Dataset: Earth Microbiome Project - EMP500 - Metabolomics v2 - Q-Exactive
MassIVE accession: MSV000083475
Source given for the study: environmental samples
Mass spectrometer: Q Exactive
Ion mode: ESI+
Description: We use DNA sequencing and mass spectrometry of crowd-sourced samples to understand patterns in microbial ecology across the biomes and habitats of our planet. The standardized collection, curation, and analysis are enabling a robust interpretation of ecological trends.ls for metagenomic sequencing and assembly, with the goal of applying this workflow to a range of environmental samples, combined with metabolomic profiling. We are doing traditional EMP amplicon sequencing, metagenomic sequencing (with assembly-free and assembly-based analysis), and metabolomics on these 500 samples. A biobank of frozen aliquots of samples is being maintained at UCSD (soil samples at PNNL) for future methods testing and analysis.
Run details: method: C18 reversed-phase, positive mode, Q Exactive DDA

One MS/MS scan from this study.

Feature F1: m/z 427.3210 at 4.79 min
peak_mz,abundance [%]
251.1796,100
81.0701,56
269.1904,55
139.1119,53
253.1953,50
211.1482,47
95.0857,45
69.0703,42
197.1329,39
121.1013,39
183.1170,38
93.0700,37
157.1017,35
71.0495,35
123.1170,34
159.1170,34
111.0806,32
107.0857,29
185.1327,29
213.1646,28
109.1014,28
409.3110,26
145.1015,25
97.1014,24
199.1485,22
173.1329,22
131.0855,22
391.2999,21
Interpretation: The ion is C28H43O3+. Likely class: Steroids and steroid derivatives. (p = 0.96).
Peaks: 69.0703: C5H9+; 71.0495: C4H7O+; 81.0701: C6H9+; 93.0700: C7H9+; 95.0857: C7H11+; 97.1014: C7H13+; 107.0857: C8H11+; 109.1014: C8H13+; 111.0806: C7H11O+; 123.1170: C9H15+; 131.0855: C10H11+; 139.1119: C9H15O+; 145.1015: C11H13+; 157.1017: C12H13+; 159.1170: C12H15+; 173.1329: C13H17+; 183.1170: C14H15+; 185.1327: C14H17+; 197.1329: C15H17+; 199.1485: C15H19+; 211.1482: C16H19+; 213.1646: C16H21+; 251.1796: C19H23+; 253.1953: C19H25+; 269.1904: C19H25O+; 391.2999: C28H39O+ loss of 2 H2O; 409.3110: C28H41O2+ loss of H2O
